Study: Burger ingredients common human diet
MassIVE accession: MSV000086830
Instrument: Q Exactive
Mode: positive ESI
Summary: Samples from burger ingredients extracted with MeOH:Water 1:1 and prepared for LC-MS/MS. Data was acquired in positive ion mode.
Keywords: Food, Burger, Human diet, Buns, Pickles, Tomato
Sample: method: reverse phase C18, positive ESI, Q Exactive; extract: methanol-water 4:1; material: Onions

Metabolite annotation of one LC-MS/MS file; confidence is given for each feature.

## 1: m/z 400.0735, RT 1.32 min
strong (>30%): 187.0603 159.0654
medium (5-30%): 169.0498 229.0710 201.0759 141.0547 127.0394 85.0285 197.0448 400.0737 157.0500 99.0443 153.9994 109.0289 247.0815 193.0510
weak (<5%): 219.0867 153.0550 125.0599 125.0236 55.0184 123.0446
Level 4: C13H22NO9S2+.
Peak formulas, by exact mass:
- 55.0184 = C3H3O+
- 85.0285 = C4H5O2+
- 99.0443 = C5H7O2+
- 109.0289 = C6H5O2+
- 123.0446 = C7H7O2+
- 125.0236 = C6H5O3+
- 125.0599 = C7H9O2+
- 127.0394 = C6H7O3+
- 141.0547 = C7H9O3+
- 153.0550 = C8H9O3+
- 157.0500 = C7H9O4+
- 159.0654 = C7H11O4+
- 169.0498 = C8H9O4+
- 400.0737 = C13H22NO9S2+ precursor

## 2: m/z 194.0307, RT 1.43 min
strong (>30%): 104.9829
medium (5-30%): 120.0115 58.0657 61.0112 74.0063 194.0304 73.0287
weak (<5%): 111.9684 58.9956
C6H12NO2S2+; most likely C6H11NO2S2 as [M+H]+. No structure assigned. Class: Carboxylic acids and derivatives.
Possible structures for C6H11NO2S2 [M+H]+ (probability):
- 2-amino-3-[(1E)-prop-1-en-1-yldisulfanyl]propanoic acid, CC=CSSCC(N)C(=O)O (0.20)
- CC1(C)NC(C(=O)O)CSS1 (in silico) (0.11)
- CC1CSSCC(C(=O)O)N1 (in silico) (0.03)
- other (0.66)
Peak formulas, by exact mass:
- 58.0657 = C3H8N+
- 61.0112 = C2H5S+
- 73.0287 = C3H5O2+
- 74.0063 = C2H4NS+
- 104.9829 = C3H5S2+ (C3H7NO2 lost)
- 120.0115 = C3H6NO2S+ (C3H6S lost)
- 194.0304 = C6H12NO2S2+ precursor

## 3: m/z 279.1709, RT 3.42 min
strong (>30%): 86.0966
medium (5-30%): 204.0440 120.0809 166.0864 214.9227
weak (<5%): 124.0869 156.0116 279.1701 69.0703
C15H23N2O3+; most likely C15H22N2O3 as [M+H]+. No structure assigned. Class: Carboxylic acids and derivatives.
Possible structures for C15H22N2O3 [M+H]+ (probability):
- H-Ile-Phe, CCC(C)C(N)C(=O)NC(Cc1ccccc1)C(=O)O (0.16)
- H-Leu-Phe-OH, CC(C)CC(N)C(=O)NC(Cc1ccccc1)C(=O)O (0.12)
- other (0.72)
Peak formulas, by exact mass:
- 69.0703 = C5H9+
- 86.0966 = C5H12N+
- 120.0809 = C8H10N+
- 166.0864 = C9H12NO2+
- 279.1701 = C15H23N2O3+ precursor

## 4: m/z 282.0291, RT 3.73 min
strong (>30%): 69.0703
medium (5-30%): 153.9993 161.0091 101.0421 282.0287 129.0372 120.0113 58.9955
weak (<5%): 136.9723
No annotation.

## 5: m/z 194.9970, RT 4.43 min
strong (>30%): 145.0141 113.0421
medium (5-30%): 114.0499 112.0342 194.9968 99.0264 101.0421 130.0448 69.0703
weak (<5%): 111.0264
Not annotated.
